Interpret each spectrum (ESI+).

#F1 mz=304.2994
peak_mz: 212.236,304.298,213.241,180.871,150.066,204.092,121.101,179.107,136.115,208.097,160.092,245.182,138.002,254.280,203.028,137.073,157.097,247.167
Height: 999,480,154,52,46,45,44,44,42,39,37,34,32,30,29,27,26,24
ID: The ion is C21H38N+. RT = 6.0 min.
Peaks:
m/z 304.298 precursor
m/z 212.236 C14H30N+ (C7H8 lost)
m/z 121.101 C9H13+

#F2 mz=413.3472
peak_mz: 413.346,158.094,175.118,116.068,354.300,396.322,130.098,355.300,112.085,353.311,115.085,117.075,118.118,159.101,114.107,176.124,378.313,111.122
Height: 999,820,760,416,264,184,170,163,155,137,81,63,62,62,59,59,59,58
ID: Formula C22H44N4O3, ion [M+H]+. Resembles C16:0 N-Acyl Arginine (C(CCCN=C(N)N)(NC(=O)CCCCCCCCCCCCCCC)C(=O)O) but not peak for peak; possibly an isomer. Chain, branch and double-bond positions are not determined. RT = 5.9 min.
Peaks:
m/z 413.346 precursor
m/z 396.322 C22H42N3O3+ (NH3 lost)
m/z 354.300 C21H40NO3+ (CH5N3 lost)
m/z 175.118 C6H15N4O2+
m/z 159.101 C8H15O3+
m/z 130.098 C5H12N3O+

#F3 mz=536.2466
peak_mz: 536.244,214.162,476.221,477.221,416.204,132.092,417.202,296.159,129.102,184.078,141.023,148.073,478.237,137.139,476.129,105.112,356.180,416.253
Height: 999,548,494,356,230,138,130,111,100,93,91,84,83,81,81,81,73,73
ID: No annotation. RT = 5.3 min

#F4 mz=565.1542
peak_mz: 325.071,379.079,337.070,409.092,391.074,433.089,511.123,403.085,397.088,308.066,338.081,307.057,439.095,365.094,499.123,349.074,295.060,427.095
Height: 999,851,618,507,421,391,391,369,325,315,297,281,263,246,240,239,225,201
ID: Schaftoside, O=c1cc(-c2ccc(O)cc2)oc2c(C3OCC(O)C(O)C3O)c(O)c(C3OC(CO)C(O)C(O)C3O)c(O)c12 or a close isomer (C26H28O14, [M+H]+). RT = 2.9 min.
Structure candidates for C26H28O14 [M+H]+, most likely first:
Schaftoside, O=c1cc(-c2ccc(O)cc2)oc2c(C3OCC(O)C(O)C3O)c(O)c(C3OC(CO)C(O)C(O)C3O)c(O)c12 44%
Isoschaftoside, O=c1cc(-c2ccc(O)cc2)oc2c(C3OC(CO)C(O)C(O)C3O)c(O)c(C3OCC(O)C(O)C3O)c(O)c12 29%
Apigenin 6-C-glucoside 8-C-arabinoside, O=c1cc(-c2ccc(O)cc2)oc2c(C3OC(CO)C(O)C3O)c(O)c(C3OC(CO)C(O)C(O)C3O)c(O)c12 8%
O=c1cc(-c2ccc(O)cc2)oc2c(C3OC(CO)C(O)C(O)C3O)c(O)c(C3OC(CO)C(O)C3O)c(O)c12 5%
O=c1c(C2OCC(O)C(O)C2O)c(-c2ccc(O)cc2)oc2cc(O)c(C3OC(CO)C(O)C(O)C3O)c(O)c12 4%
other 10%
Peaks:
m/z 511.123 C26H23O11+ (3 H2O lost)
m/z 499.123 C25H23O11+ (CH6O3 lost)
m/z 433.089 C24H17O8+
m/z 403.085 C16H19O12+
m/z 365.094 C10H21O14+
m/z 349.074 C13H17O11+
m/z 337.070 C19H13O6+
m/z 325.071 C18H13O6+
m/z 307.057 C18H11O5+
m/z 295.060 C17H11O5+

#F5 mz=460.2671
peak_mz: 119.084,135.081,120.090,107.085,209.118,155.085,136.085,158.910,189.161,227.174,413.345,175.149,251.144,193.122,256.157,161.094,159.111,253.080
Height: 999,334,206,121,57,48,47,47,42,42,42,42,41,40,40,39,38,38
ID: The ion is C26H38NO6+. RT = 5.4 min.
Peaks:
m/z 251.144 C18H19O+
m/z 209.118 C12H17O3+
m/z 175.149 C13H19+
m/z 155.085 C12H11+
m/z 135.081 C9H11O+
m/z 119.084 C9H11+
m/z 107.085 C8H11+

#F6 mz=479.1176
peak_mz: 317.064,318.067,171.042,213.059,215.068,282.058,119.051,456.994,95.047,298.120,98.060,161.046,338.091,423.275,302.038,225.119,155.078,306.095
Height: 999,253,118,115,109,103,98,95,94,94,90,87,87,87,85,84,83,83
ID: The ion is C22H23O12+. RT = 3.4 min.
Peaks:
m/z 317.064 C16H13O7+
m/z 215.068 C13H11O3+
m/z 213.059 C6H13O8+

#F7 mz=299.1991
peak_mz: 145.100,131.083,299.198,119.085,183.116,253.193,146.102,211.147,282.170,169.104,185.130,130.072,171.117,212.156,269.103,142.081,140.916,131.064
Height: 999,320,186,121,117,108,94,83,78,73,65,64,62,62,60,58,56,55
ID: The ion is C20H27O2+. RT = 5.1 min.
Peaks:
m/z 299.198 precursor
m/z 253.193 C19H25+ (CH2O2 lost)
m/z 211.147 C16H19+ (C4H8O2 lost)
m/z 183.116 C14H15+
m/z 171.117 C13H15+
m/z 145.100 C11H13+
m/z 119.085 C9H11+

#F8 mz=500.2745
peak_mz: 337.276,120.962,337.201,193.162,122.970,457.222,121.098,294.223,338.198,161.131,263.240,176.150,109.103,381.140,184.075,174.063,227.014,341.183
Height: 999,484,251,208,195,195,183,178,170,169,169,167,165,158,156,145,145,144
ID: The ion is C23H44NNaO7P+. Another ion of the same compound would help confirm this. RT = 5.7 min.
Peaks:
m/z 337.276 C21H37O3+
m/z 294.223 C21H28N+

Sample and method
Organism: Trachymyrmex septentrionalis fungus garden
Instrument: maXis
Preparation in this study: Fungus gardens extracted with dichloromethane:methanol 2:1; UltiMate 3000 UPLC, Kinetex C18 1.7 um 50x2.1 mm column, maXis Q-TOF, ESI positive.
Run details: method: reverse phase C18, ESI positive, maXis Q-TOF; material: fungus garden; extract: dichloromethane-methanol 2:1; latitude and longitude as deposited: 34.92 N, 79.35 W
Data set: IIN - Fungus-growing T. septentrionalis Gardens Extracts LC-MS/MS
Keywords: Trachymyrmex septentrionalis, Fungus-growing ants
